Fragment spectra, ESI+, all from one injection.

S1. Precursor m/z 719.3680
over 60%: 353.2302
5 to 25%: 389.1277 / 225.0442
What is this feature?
No confident match or formula. Elutes at 210 s.

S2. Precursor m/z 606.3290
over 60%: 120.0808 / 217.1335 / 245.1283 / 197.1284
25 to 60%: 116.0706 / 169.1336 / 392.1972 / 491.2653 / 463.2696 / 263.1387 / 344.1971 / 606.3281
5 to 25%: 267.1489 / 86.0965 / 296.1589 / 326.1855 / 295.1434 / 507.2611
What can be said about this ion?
C33H44N5O6+; most likely C33H43N5O6 as [M+H]+. No structure assigned. Class: Polypeptides. Elutes at 173 s.
Peak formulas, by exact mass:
  m/z 606.3281 C33H44N5O6+ (precursor)
  m/z 507.2611 C28H35N4O5+ loss of C5H9NO
  m/z 491.2653 C28H35N4O4+
  m/z 463.2696 C27H35N4O3+
  m/z 392.1972 C23H26N3O3+
  m/z 344.1971 C19H26N3O3+
  m/z 326.1855 C19H24N3O2+
  m/z 295.1434 C18H19N2O2+
  m/z 267.1489 C17H19N2O+
  m/z 263.1387 C14H19N2O3+
  m/z 245.1283 C14H17N2O2+
  m/z 217.1335 C13H17N2O+
  m/z 197.1284 C10H17N2O2+
  m/z 169.1336 C9H17N2O+
  m/z 120.0808 C8H10N+
  m/z 116.0706 C5H10NO2+
  m/z 86.0965 C5H12N+
Possible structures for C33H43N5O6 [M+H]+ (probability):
  CC(C)C(N)C(=O)N1CCCC1C(=O)NC(Cc1ccccc1)C(=O)NC(Cc1ccccc1)C(=O)N1CCCC1C(=O)O (in silico), p=0.22
  other, p=0.78

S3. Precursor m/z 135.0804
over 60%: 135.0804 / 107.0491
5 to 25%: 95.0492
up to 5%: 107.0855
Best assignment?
The ion is C9H11O+. Class: Phenol ethers. Elutes at 225 s.
Peak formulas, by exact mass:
  m/z 135.0804 C9H11O+ (precursor)
  m/z 107.0855 C8H11+ loss of CO
  m/z 107.0491 C7H7O+ loss of C2H4
  m/z 95.0492 C6H7O+ loss of C3H4

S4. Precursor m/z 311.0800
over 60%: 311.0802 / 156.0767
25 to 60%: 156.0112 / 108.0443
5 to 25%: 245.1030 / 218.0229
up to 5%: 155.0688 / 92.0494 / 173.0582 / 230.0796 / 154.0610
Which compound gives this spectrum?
Neutral formula C12H14N4O4S ([M+H]+); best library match Sulfadimethoxine, SMILES c1(OC)nc(NS(=O)(=O)c2ccc(N)cc2)cc(OC)n1. Class: Benzene and substituted derivatives. Elutes at 173 s.
Peak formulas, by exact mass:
  m/z 311.0802 C12H15N4O4S+ (precursor)
  m/z 245.1030 C12H13N4O2+ loss of H2O2S
  m/z 218.0229 C6H8N3O4S+ loss of C6H7N
  m/z 156.0767 C6H10N3O2+
  m/z 156.0112 C6H6NO2S+
  m/z 154.0610 C6H8N3O2+
  m/z 108.0443 C6H6NO+
  m/z 92.0494 C6H6N+

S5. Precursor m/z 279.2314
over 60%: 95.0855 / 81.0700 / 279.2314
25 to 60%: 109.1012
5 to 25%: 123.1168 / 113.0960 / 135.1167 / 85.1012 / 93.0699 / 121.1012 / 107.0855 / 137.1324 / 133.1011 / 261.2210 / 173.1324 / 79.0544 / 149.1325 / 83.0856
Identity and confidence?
FA 18:3, C18H30O2, [M+H]+ (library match). Belongs to fatty acid. Elutes at 248 s.
Peak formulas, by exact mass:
  m/z 279.2314 C18H31O2+ (precursor)
  m/z 261.2210 C18H29O+ loss of H2O
  m/z 149.1325 C11H17+
  m/z 137.1324 C10H17+
  m/z 135.1167 C10H15+
  m/z 133.1011 C10H13+
  m/z 123.1168 C9H15+
  m/z 121.1012 C9H13+
  m/z 109.1012 C8H13+
  m/z 107.0855 C8H11+
  m/z 95.0855 C7H11+
  m/z 93.0699 C7H9+
  m/z 83.0856 C6H11+
  m/z 81.0700 C6H9+
  m/z 79.0544 C6H7+

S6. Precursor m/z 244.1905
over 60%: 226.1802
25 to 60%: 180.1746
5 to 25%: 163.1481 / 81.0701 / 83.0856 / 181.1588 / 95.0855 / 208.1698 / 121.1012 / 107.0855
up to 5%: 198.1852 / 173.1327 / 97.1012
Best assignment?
C13H26NO3+; most likely C13H25NO3 as [M+H]+. No structure assigned. Class: Fatty Acyls. Elutes at 205 s.
Peak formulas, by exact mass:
  m/z 226.1802 C13H24NO2+ loss of H2O
  m/z 208.1698 C13H22NO+ loss of 2 H2O
  m/z 198.1852 C12H24NO+ loss of CH2O2
  m/z 181.1588 C12H21O+ loss of CH5NO2
  m/z 180.1746 C12H22N+ loss of CH2O2 + H2O
  m/z 173.1327 C13H17+ loss of H9NO3
  m/z 163.1481 C12H19+ loss of CH7NO3
  m/z 121.1012 C9H13+
  m/z 107.0855 C8H11+
  m/z 97.1012 C7H13+
  m/z 95.0855 C7H11+
  m/z 83.0856 C6H11+
  m/z 81.0701 C6H9+
Possible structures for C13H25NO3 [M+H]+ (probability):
  13-amino-13-oxotridecanoic acid, NC(=O)CCCCCCCCCCCC(=O)O (in silico), p=0.21
  other, p=0.79

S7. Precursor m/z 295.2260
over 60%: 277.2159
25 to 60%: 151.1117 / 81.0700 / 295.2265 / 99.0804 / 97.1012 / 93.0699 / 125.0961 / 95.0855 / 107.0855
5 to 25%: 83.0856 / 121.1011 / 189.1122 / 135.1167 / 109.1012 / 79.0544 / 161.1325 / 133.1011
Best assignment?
C18H31O3+; most likely C18H30O3 as [M+H]+. No structure assigned. Elutes at 208 s.
Peak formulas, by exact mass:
  m/z 295.2265 C18H31O3+ (precursor)
  m/z 277.2159 C18H29O2+ loss of H2O
  m/z 161.1325 C12H17+
  m/z 151.1117 C10H15O+
  m/z 135.1167 C10H15+
  m/z 133.1011 C10H13+
  m/z 125.0961 C8H13O+
  m/z 121.1011 C9H13+
  m/z 109.1012 C8H13+
  m/z 107.0855 C8H11+
  m/z 99.0804 C6H11O+
  m/z 97.1012 C7H13+
  m/z 95.0855 C7H11+
  m/z 93.0699 C7H9+
  m/z 83.0856 C6H11+
  m/z 81.0700 C6H9+
  m/z 79.0544 C6H7+

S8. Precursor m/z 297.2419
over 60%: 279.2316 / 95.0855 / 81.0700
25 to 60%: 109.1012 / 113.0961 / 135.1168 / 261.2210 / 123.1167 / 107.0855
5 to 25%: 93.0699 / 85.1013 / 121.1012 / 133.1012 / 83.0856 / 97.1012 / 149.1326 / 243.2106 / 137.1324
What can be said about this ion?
The ion is C18H33O3+. Elutes at 249 s.
Peak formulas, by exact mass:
  m/z 279.2316 C18H31O2+ loss of H2O
  m/z 261.2210 C18H29O+ loss of 2 H2O
  m/z 243.2106 C18H27+ loss of 3 H2O
  m/z 149.1326 C11H17+
  m/z 137.1324 C10H17+
  m/z 135.1168 C10H15+
  m/z 133.1012 C10H13+
  m/z 123.1167 C9H15+
  m/z 121.1012 C9H13+
  m/z 113.0961 C7H13O+
  m/z 109.1012 C8H13+
  m/z 107.0855 C8H11+
  m/z 97.1012 C7H13+
  m/z 95.0855 C7H11+
  m/z 93.0699 C7H9+
  m/z 85.1013 C6H13+
  m/z 83.0856 C6H11+
  m/z 81.0700 C6H9+

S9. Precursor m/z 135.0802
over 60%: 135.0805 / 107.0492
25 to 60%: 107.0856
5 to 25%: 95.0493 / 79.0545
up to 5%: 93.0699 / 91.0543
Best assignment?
The ion is C9H11O+. Elutes at 188 s.
Peak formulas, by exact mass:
  m/z 135.0805 C9H11O+ (precursor)
  m/z 107.0856 C8H11+ loss of CO
  m/z 107.0492 C7H7O+ loss of C2H4
  m/z 95.0493 C6H7O+ loss of C3H4
  m/z 93.0699 C7H9+ loss of C2H2O
  m/z 91.0543 C7H7+ loss of C2H4O
  m/z 79.0545 C6H7+ loss of C3H4O

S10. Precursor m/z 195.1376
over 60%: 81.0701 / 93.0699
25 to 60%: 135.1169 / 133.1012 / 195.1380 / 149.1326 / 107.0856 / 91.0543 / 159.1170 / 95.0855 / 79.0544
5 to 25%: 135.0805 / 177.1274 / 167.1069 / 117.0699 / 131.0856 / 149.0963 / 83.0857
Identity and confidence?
The ion is C12H19O2+. Elutes at 209 s.
Peak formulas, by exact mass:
  m/z 195.1380 C12H19O2+ (precursor)
  m/z 177.1274 C12H17O+ loss of H2O
  m/z 167.1069 C10H15O2+ loss of C2H4
  m/z 159.1170 C12H15+ loss of 2 H2O
  m/z 149.1326 C11H17+ loss of CH2O2
  m/z 149.0963 C10H13O+ loss of C2H6O
  m/z 135.1169 C10H15+ loss of C2H4O2
  m/z 135.0805 C9H11O+ loss of C3H8O
  m/z 133.1012 C10H13+ loss of C2H6O2
  m/z 131.0856 C10H11+ loss of C2H8O2
  m/z 117.0699 C9H9+ loss of C3H10O2
  m/z 107.0856 C8H11+ loss of C4H8O2
  m/z 95.0855 C7H11+
  m/z 93.0699 C7H9+
  m/z 91.0543 C7H7+
  m/z 83.0857 C6H11+
  m/z 81.0701 C6H9+
  m/z 79.0544 C6H7+

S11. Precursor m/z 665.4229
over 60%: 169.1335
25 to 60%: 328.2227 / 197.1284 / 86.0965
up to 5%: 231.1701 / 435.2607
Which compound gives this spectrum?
C33H57N6O8+; most likely C33H56N6O8 as [M+H]+. No structure assigned. Class: Polypeptides. Elutes at 201 s.
Peak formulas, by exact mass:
  m/z 328.2227 C16H30N3O4+
  m/z 231.1701 C11H23N2O3+
  m/z 197.1284 C10H17N2O2+
  m/z 169.1335 C9H17N2O+
  m/z 86.0965 C5H12N+

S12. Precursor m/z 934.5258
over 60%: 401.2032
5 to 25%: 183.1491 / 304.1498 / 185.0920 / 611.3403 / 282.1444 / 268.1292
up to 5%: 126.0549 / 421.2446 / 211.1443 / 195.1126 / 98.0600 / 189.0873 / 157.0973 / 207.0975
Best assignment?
Unassigned. Elutes at 167 s.

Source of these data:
Organism: Homo sapiens
MS platform: Q Exactive
Preparation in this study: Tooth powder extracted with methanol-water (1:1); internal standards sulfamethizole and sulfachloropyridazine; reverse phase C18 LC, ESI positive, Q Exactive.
Extract: methanol-water (1:1)
Material: tooth powder
Clinical group: no disease reported
Method: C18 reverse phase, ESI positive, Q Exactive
Title: phase2 1000 teeth
Accession: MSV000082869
